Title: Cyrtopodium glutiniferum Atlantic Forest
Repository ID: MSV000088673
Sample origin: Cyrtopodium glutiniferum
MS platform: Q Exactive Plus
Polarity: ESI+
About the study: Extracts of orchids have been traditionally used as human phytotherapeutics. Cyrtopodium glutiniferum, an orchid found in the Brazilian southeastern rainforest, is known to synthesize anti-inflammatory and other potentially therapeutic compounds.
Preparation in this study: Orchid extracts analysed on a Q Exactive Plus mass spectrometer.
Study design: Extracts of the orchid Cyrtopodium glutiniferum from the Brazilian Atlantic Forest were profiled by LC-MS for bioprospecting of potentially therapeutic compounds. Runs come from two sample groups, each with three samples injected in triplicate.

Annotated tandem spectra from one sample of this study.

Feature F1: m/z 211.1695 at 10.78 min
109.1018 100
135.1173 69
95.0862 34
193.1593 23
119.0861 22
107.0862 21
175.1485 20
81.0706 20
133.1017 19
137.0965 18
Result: Ion formula C13H23O2+; adduct and structure open.
Peak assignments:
- m/z 193.1593 C13H21O+ (H2O lost)
- m/z 175.1485 C13H19+ (2 H2O lost)
- m/z 137.0965 C9H13O+ (C4H10O lost)
- m/z 135.1173 C10H15+ (C3H8O2 lost)
- m/z 133.1017 C10H13+ (C3H10O2 lost)
- m/z 109.1018 C8H13+ (C5H10O2 lost)
- m/z 107.0862 C8H11+ (C5H12O2 lost)
- m/z 95.0862 C7H11+ (C6H12O2 lost)
- m/z 81.0706 C6H9+ (C7H14O2 lost)

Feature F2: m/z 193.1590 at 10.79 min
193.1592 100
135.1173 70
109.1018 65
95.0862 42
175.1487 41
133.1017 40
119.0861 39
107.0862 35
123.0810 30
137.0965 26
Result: Ion formula C13H21O+; adduct and structure open.
Possible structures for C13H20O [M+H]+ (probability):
- Ionone, CC(=O)C=CC1C(C)=CCCC1(C)C: 0.12
- not listed: 0.88
Peak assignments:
- m/z 193.1592 precursor
- m/z 175.1487 C13H19+ (H2O lost)
- m/z 137.0965 C9H13O+ (C4H8 lost)
- m/z 135.1173 C10H15+ (C3H6O lost)
- m/z 133.1017 C10H13+ (C3H8O lost)
- m/z 123.0810 C8H11O+ (C5H10 lost)
- m/z 119.0861 C9H11+ (C4H10O lost)
- m/z 109.1018 C8H13+ (C5H8O lost)
- m/z 107.0862 C8H11+ (C5H10O lost)
- m/z 95.0862 C7H11+ (C6H10O lost)

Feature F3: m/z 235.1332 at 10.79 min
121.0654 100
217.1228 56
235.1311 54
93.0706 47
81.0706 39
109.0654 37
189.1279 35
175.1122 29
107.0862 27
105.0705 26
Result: Unassigned.

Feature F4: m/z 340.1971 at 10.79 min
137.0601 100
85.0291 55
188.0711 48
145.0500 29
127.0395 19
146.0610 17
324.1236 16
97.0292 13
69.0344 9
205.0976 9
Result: Ion C14H30NO8+, likely [M+NH4]+ of C14H26O8; structure open.
Possible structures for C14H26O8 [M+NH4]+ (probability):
- CCCCCCC(OC1OC(CO)C(O)C(O)C1O)C(=O)O (in silico): 0.13
- not listed: 0.87
Peak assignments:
- m/z 145.0500 C6H9O4+ (C8H21NO4 lost)
- m/z 137.0601 C8H9O2+
- m/z 127.0395 C6H7O3+
- m/z 97.0292 C5H5O2+
- m/z 85.0291 C4H5O2+
- m/z 69.0344 C4H5O+

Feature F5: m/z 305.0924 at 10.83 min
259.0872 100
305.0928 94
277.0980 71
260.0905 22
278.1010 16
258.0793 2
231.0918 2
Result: Ion C18H13N2O3+, likely [M+H]+ of C18H12N2O3; structure open.
Possible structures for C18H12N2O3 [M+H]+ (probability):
- O=C(O)c1cc2c([nH]c3ccccc32)c(-c2ccc(O)cc2)n1: 0.47
- O=C(O)c1cc2c([nH]c3ccccc32)c(-c2cccc(O)c2)n1: 0.13
- 6-phenoxy-9H-pyrido[3,4-b]indole-3-carboxylic acid, O=C(O)c1cc2c(cn1)[nH]c1ccc(Oc3ccccc3)cc12: 0.05
- not listed: 0.35
Peak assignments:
- m/z 305.0928 precursor
- m/z 277.0980 C17H13N2O2+ (CO lost)
- m/z 259.0872 C17H11N2O+ (CH2O2 lost)

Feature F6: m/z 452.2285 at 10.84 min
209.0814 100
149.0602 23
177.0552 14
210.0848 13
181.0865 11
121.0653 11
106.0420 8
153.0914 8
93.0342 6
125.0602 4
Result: Ion C23H34NO8+, likely [M+NH4]+ of C23H30O8; structure open.
Possible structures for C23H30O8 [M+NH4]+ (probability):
- Myristicanol A, COc1cc(C(O)C(C)Oc2c(OC)cc(C=CCO)cc2OC)cc(OC)c1OC: 0.15
- COc1cc(C(OC)C(C)Oc2c(OC)cc(C=CCO)cc2OC)cc(OC)c1O (in silico): 0.08
- not listed: 0.77
Peak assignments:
- m/z 209.0814 C11H13O4+
- m/z 181.0865 C10H13O3+
- m/z 177.0552 C10H9O3+
- m/z 153.0914 C9H13O2+
- m/z 149.0602 C9H9O2+
- m/z 125.0602 C7H9O2+
- m/z 121.0653 C8H9O+
- m/z 93.0342 C6H5O+

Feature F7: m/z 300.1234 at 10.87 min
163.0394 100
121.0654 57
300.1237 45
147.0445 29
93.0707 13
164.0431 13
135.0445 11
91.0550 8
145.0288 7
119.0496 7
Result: C17H17NO4, [M+H]+: n-trans-caffeoyltyramine or an isomer (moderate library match). O=C(C=Cc1ccc(O)c(O)c1)NCCc1ccc(O)cc1. Belongs to Phenylpropanoids and polyketides > Cinnamic acids and derivatives.
Peak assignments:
- m/z 300.1237 precursor
- m/z 163.0394 C9H7O3+ (C8H11NO lost)
- m/z 145.0288 C9H5O2+ (C8H13NO2 lost)
- m/z 135.0445 C8H7O2+ (C9H11NO2 lost)
- m/z 121.0654 C8H9O+ (C9H9NO3 lost)
- m/z 93.0707 C7H9+

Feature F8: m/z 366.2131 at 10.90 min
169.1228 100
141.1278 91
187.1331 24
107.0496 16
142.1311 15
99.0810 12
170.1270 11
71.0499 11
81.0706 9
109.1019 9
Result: Ion C16H32NO8+, likely [M+NH4]+ of C16H28O8; structure open. Class: Fatty Acyls.
Possible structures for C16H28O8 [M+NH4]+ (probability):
- CCCCCC(=O)CCCC(=O)OC1OC(CO)C(O)C(O)C1O (in silico): 0.15
- not listed: 0.85
Peak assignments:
- m/z 187.1331 C10H19O3+ (C6H13NO5 lost)
- m/z 169.1228 C10H17O2+ (C6H15NO6 lost)
- m/z 141.1278 C9H17O+
- m/z 109.1019 C8H13+
- m/z 107.0496 C7H7O+
- m/z 99.0810 C6H11O+
- m/z 81.0706 C6H9+
- m/z 71.0499 C4H7O+

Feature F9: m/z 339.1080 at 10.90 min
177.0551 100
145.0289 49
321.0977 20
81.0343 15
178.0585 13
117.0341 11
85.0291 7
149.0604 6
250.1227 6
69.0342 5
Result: Ion formula C16H19O8+; adduct and structure open. Class: Cinnamic acids and derivatives.
Peak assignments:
- m/z 321.0977 C16H17O7+ (H2O lost)
- m/z 177.0551 C10H9O3+ (C6H10O5 lost)
- m/z 149.0604 C9H9O2+ (C7H10O6 lost)
- m/z 145.0289 C9H5O2+ (C7H14O6 lost)
- m/z 117.0341 C8H5O+
- m/z 85.0291 C4H5O2+
- m/z 81.0343 C5H5O+
- m/z 69.0342 C4H5O+

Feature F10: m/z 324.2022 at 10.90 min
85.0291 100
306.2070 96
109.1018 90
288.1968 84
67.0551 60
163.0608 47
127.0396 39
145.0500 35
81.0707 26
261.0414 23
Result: Ion C14H30NO7+, likely [M+NH4]+ of C14H26O7; structure open.
Peak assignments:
- m/z 163.0608 C6H11O5+ (C8H19NO2 lost)
- m/z 145.0500 C6H9O4+ (C8H21NO3 lost)
- m/z 127.0396 C6H7O3+ (C8H23NO4 lost)
- m/z 109.1018 C8H13+
- m/z 85.0291 C4H5O2+
- m/z 81.0707 C6H9+
- m/z 67.0551 C5H7+

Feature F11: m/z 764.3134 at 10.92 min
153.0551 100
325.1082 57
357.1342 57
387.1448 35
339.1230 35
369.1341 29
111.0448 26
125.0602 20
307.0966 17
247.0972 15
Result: Ion C37H50NO16+, likely [M+NH4]+ of C37H46O16; structure open.
Peak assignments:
- m/z 387.1448 C21H23O7+
- m/z 369.1341 C21H21O6+
- m/z 357.1342 C20H21O6+
- m/z 325.1082 C19H17O5+
- m/z 247.0972 C14H15O4+
- m/z 153.0551 C8H9O3+
- m/z 125.0602 C7H9O2+
- m/z 111.0448 C6H7O2+

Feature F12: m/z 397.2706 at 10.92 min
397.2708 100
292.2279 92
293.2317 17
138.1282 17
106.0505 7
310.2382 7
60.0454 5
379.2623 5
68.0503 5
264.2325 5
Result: Ion C21H37N2O5+, likely [M+H]+ of C21H36N2O5; structure open. Class: Carboxylic acids and derivatives.
Peak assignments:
- m/z 397.2708 precursor
- m/z 379.2623 C21H35N2O4+ (H2O lost)
- m/z 292.2279 C18H30NO2+ (C3H7NO3 lost)
- m/z 138.1282 C9H16N+
- m/z 106.0505 C3H8NO3+
- m/z 68.0503 C4H6N+
- m/z 60.0454 C2H6NO+

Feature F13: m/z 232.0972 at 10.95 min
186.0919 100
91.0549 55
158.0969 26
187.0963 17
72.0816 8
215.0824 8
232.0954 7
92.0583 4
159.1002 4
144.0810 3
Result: Ion C13H14NO3+, likely [M+H]+ of C13H13NO3; structure open.
Peak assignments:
- m/z 232.0954 precursor
- m/z 186.0919 C12H12NO+ (CH2O2 lost)
- m/z 158.0969 C11H12N+ (C2H2O3 lost)
- m/z 91.0549 C7H7+ (C6H7NO3 lost)

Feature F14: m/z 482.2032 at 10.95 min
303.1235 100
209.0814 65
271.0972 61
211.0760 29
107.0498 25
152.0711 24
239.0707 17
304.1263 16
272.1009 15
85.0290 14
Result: Ion formula C23H32NO10+; adduct and structure open.
Peak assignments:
- m/z 303.1235 C17H19O5+ (C6H13NO5 lost)
- m/z 271.0972 C16H15O4+
- m/z 239.0707 C15H11O3+
- m/z 211.0760 C14H11O2+
- m/z 209.0814 C11H13O4+
- m/z 152.0711 C8H10NO2+
- m/z 107.0498 C7H7O+
- m/z 85.0290 C4H5O2+

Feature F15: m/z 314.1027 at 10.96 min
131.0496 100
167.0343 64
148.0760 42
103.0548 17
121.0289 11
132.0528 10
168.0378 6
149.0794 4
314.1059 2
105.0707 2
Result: Ion C17H16NO5+, likely [M+H]+ of C17H15NO5; structure open.
Peak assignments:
- m/z 314.1059 precursor
- m/z 167.0343 C8H7O4+ (C9H9NO lost)
- m/z 148.0760 C9H10NO+ (C8H6O4 lost)
- m/z 131.0496 C9H7O+ (C8H9NO4 lost)
- m/z 121.0289 C7H5O2+ (C10H11NO3 lost)
- m/z 103.0548 C8H7+

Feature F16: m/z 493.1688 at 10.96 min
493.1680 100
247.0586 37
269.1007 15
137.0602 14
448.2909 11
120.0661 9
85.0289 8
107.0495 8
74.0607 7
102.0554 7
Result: Ion C22H30NaO11+, likely [M+Na]+ of C22H30O11; structure open.
Peak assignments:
- m/z 493.1680 precursor
- m/z 269.1007 C11H18NaO6+
- m/z 247.0586 C11H12NaO5+
- m/z 137.0602 C8H9O2+
- m/z 107.0495 C7H7O+
- m/z 85.0289 C4H5O2+

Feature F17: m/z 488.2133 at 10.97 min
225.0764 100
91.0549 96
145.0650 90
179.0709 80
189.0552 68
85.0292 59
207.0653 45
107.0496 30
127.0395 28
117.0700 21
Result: Ion C22H34NO11+, likely [M+NH4]+ of C22H30O11; structure open.
Peak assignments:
- m/z 225.0764 C11H13O5+
- m/z 207.0653 C11H11O4+
- m/z 189.0552 C11H9O3+
- m/z 179.0709 C10H11O3+
- m/z 145.0650 C10H9O+
- m/z 127.0395 C6H7O3+
- m/z 117.0700 C9H9+
- m/z 107.0496 C7H7O+
- m/z 91.0549 C7H7+
- m/z 85.0292 C4H5O2+

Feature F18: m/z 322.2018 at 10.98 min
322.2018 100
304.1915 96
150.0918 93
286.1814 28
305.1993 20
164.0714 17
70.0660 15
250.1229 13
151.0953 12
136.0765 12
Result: Ion formula C18H28NO4+; adduct and structure open.
Peak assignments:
- m/z 322.2018 precursor
- m/z 305.1993 C18H27NO3+•
- m/z 304.1915 C18H26NO3+ (H2O lost)
- m/z 286.1814 C18H24NO2+ (2 H2O lost)
- m/z 164.0714 C9H10NO2+ (C9H18O2 lost)
- m/z 150.0918 C9H12NO+ (C9H16O3 lost)
- m/z 136.0765 C8H10NO+ (C10H18O3 lost)
- m/z 70.0660 C4H8N+

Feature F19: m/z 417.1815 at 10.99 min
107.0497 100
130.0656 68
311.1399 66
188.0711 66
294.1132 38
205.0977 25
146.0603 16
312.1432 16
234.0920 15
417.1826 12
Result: Ion C25H25N2O4+, likely [M+H]+ of C25H24N2O4; structure open.
Peak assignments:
- m/z 417.1826 precursor
- m/z 311.1399 C18H19N2O3+ (C7H6O lost)
- m/z 294.1132 C18H16NO3+ (C7H9NO lost)
- m/z 234.0920 C16H12NO+ (C9H13NO3 lost)
- m/z 205.0977 C11H13N2O2+
- m/z 188.0711 C11H10NO2+
- m/z 146.0603 C9H8NO+
- m/z 130.0656 C9H8N+
- m/z 107.0497 C7H7O+

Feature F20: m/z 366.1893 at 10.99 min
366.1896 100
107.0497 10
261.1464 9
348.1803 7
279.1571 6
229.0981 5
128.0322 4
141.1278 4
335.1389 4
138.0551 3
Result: Ion C17H29NNaO6+, likely [M+Na]+ of C17H29NO6; structure open.
Peak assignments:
- m/z 366.1896 precursor
- m/z 348.1803 C17H27NNaO5+ (H2O lost)
- m/z 141.1278 C9H17O+
- m/z 138.0551 C7H8NO2+
- m/z 128.0322 C3H7NNaO3+
- m/z 107.0497 C7H7O+
